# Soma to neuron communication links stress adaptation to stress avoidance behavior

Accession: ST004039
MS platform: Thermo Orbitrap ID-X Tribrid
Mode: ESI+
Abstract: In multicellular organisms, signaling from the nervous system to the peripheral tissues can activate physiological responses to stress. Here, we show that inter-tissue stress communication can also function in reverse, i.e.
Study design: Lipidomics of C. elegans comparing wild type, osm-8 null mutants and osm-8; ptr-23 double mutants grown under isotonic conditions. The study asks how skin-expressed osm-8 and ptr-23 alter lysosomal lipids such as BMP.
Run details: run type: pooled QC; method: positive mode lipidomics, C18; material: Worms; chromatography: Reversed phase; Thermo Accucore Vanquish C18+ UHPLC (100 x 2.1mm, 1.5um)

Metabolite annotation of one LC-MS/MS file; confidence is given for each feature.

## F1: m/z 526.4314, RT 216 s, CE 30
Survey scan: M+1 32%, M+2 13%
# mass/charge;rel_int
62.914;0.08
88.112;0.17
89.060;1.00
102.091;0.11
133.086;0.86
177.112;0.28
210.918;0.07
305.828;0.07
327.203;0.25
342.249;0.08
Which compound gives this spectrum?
Ion C27H60NO8+, likely [M+NH4]+ of C27H56O8; structure open.
Candidates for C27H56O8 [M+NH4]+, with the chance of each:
- CCCCCCCCCCCCCOCCOCCOCCOCCOCCOCCOCCO: 0.19
- CCCCCCCCCCCC(C)OCCOCCOCCOCCOCCOCCOCCO (in silico): 0.10
- other: 0.71

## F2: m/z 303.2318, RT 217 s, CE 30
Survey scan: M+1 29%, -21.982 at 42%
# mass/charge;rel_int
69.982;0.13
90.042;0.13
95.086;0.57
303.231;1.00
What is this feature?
The ion is C20H31O2+.
Fragment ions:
- 303.231: precursor
- 95.086: C7H11+

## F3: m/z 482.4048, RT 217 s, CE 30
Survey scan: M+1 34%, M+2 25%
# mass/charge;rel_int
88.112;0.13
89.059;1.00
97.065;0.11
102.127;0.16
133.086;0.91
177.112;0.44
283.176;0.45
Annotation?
Ion C25H56NO7+, likely [M+NH4]+ of C25H52O7; structure open. Class: Organooxygen compounds.
Candidates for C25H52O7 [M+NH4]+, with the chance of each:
- CCCCCCCCCCCCCOCCOCCOCCOCCOCCOCCO: 0.28
- CCCCCCCCCCCC(C)OCCOCCOCCOCCOCCOCCO (in silico): 0.06
- other: 0.66
Fragment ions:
- 97.065: C6H9O+

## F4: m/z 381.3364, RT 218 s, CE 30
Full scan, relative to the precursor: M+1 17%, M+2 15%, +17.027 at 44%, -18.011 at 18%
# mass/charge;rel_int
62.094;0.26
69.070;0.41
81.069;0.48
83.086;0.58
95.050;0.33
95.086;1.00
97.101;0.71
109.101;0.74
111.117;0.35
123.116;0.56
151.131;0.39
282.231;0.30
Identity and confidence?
The ion is C24H45O3+.
Fragment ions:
- 123.116: C9H15+
- 111.117: C8H15+
- 109.101: C8H13+
- 97.101: C7H13+
- 95.086: C7H11+
- 95.050: C6H7O+
- 83.086: C6H11+
- 81.069: C6H9+
- 69.070: C5H9+

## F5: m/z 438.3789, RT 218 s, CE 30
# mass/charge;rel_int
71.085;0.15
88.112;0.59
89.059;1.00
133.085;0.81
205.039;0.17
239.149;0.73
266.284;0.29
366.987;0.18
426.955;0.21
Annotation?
The ion is C23H52NO6+.
Fragment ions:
- 239.149: C10H23O6+
- 71.085: C5H11+

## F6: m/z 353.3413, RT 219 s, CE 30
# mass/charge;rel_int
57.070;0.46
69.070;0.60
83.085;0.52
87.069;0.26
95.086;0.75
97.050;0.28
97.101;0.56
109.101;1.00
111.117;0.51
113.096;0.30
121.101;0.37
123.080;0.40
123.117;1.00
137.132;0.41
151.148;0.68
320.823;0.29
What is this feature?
The ion is C23H45O2+.
Fragment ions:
- 151.148: C11H19+
- 137.132: C10H17+
- 123.117: C9H15+
- 123.080: C8H11O+
- 121.101: C9H13+
- 113.096: C7H13O+
- 111.117: C8H15+
- 109.101: C8H13+
- 97.101: C7H13+
- 95.086: C7H11+
- 83.085: C6H11+
- 69.070: C5H9+
- 57.070: C4H9+

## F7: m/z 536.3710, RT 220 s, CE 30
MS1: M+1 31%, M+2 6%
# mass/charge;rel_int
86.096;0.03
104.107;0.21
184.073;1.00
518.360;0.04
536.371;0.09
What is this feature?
Fragments are those of a lysophosphatidylcholine. Mass fits LPC 19:1, C27H54NO7P, as [M+H]+.
Fragment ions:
- 536.371: precursor
- 184.073: C5H15NO4P+
- 104.107: C5H14NO+

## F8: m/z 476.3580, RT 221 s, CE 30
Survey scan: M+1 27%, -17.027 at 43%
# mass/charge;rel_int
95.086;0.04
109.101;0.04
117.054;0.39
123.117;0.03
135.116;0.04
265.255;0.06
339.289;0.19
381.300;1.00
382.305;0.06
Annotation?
Ion C25H50NO7+, likely [M+NH4]+ of C25H46O7; structure open.
Candidates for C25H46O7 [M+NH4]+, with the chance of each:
- CCCCCCCCCCCCCCCC(CC(=O)OC(CO)COC(C)=O)OC(C)=O: 0.09
- other: 0.91
Fragment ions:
- 381.300: C23H41O4+ loss of C2H9NO3
- 339.289: C21H39O3+
- 117.054: C5H9O3+
- 95.086: C7H11+

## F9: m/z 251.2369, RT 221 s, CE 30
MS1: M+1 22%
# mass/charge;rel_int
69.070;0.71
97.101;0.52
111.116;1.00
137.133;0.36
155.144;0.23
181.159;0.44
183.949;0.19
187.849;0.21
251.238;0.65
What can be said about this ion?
The ion is C17H31O+.
Fragment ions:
- 251.238: precursor
- 137.133: C10H17+
- 111.116: C8H15+
- 97.101: C7H13+
- 69.070: C5H9+

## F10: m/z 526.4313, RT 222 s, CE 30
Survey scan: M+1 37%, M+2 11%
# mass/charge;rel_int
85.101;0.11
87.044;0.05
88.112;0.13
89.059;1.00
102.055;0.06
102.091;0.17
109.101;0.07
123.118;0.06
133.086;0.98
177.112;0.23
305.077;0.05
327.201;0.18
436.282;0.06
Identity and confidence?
Ion C27H60NO8+, likely [M+NH4]+ of C27H56O8; structure open.
Candidates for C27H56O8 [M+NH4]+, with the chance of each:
- CCCCCCCCCCCCCOCCOCCOCCOCCOCCOCCOCCO: 0.19
- CCCCCCCCCCCC(C)OCCOCCOCCOCCOCCOCCOCCO (in silico): 0.10
- other: 0.71
Fragment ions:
- 327.201: C14H31O8+
- 109.101: C8H13+
- 87.044: C4H7O2+
- 85.101: C6H13+

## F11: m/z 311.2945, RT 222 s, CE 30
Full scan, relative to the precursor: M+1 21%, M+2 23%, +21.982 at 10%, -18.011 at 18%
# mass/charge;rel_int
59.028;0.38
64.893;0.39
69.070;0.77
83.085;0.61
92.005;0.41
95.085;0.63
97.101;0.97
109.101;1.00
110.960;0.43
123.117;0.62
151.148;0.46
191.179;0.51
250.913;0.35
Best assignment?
The ion is C20H39O2+.
Candidates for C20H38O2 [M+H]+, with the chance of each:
- oleyl acetate, CCCCCCCCC=CCCCCCCCCOC(C)=O: 0.39
- [(Z)-octadec-14-enyl] acetate, CCCC=CCCCCCCCCCCCCCOC(C)=O: 0.05
- 2-[(9Z,12Z)-octadeca-9,12-dienoxy]ethanol, CCCCCC=CCC=CCCCCCCCCOCCO: 0.04
- other: 0.52
Fragment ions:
- 151.148: C11H19+
- 123.117: C9H15+
- 109.101: C8H13+
- 97.101: C7H13+
- 95.085: C7H11+
- 83.085: C6H11+
- 69.070: C5H9+

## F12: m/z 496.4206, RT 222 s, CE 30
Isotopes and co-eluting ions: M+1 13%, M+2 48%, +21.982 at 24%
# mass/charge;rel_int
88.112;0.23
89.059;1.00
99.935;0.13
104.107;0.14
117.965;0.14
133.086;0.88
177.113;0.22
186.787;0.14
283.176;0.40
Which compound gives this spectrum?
The ion is C26H58NO7+.

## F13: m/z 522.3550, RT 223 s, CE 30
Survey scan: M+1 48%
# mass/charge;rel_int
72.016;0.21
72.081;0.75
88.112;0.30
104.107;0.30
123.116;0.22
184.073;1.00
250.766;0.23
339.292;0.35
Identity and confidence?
lysophosphatidylcholine; LPC 18:1; C26H52NO7P; [M+H]+.
Fragment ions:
- 339.292: C24H37N+•
- 184.073: C5H15NO4P+
- 123.116: C9H15+
- 104.107: C5H14NO+
- 88.112: C5H14N+
- 72.081: C4H10N+

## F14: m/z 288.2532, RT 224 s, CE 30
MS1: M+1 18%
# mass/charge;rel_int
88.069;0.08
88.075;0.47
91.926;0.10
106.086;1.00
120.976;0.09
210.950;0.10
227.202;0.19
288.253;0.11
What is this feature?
Lauryl diethanolamide, CCCCCCCCCCCC(=O)N(CCO)CCO or a close isomer (C16H33NO3, [M+H]+).
Candidates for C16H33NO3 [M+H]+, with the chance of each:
- Lauryl diethanolamide, CCCCCCCCCCCC(=O)N(CCO)CCO: 0.16
- other: 0.84
Fragment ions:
- 288.253: precursor
- 106.086: C4H12NO2+
- 88.075: C4H10NO+

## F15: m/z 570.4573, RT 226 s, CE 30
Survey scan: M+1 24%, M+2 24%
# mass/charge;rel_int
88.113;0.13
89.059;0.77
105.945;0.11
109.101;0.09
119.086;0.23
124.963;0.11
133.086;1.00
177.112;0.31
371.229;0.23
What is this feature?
Ion C29H64NO9+, likely [M+NH4]+ of C29H60O9; structure open.
Candidates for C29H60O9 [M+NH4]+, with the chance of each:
- CCCCCCCCCCCC(C)OCCOCCOCCOCCOCCOCCOCCOCCO: 0.26
- CCCCCCCCCCCCCOCCOCCOCCOCCOCCOCCOCCOCCO: 0.14
- CCCCCCCCCCC(CC)OCCOCCOCCOCCOCCOCCOCCOCCO (in silico): 0.04
- CCCCCCC(CCCCCC)OCCOCCOCCOCCOCCOCCOCCOCCO (in silico): 0.03
- other: 0.53
Fragment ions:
- 177.112: C8H17O4+
- 133.086: C6H13O3+
- 119.086: C9H11+
- 109.101: C8H13+
- 89.059: C4H9O2+

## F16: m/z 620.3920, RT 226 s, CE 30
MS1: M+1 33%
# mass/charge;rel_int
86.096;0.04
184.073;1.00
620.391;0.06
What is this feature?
The ion is C31H59NO9P+.
Fragment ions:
- 620.391: precursor
- 184.073: C5H15NO4P+

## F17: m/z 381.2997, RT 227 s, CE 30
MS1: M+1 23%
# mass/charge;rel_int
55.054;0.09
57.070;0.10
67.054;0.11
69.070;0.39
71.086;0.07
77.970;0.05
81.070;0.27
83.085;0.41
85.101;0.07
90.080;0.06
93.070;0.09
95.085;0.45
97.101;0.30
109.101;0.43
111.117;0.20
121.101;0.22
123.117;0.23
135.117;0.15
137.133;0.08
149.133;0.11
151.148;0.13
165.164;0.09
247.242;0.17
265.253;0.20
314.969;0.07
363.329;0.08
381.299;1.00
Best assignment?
The ion is C23H41O4+.
Fragment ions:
- 381.299: precursor
- 265.253: C18H33O+
- 247.242: C18H31+
- 165.164: C12H21+
- 151.148: C11H19+
- 149.133: C11H17+
- 137.133: C10H17+
- 135.117: C10H15+
- 123.117: C9H15+
- 121.101: C9H13+
- 111.117: C8H15+
- 109.101: C8H13+
- 97.101: C7H13+
- 95.085: C7H11+
- 93.070: C7H9+
- 85.101: C6H13+
- 83.085: C6H11+
- 81.070: C6H9+
- 71.086: C5H11+
- 69.070: C5H9+
- 67.054: C5H7+
- 57.070: C4H9+
- 55.054: C4H7+

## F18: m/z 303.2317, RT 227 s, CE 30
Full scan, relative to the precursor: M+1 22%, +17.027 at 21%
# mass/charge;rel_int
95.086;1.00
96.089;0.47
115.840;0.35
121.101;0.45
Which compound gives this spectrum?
The ion is C20H31O2+.
Fragment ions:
- 121.101: C9H13+
- 95.086: C7H11+
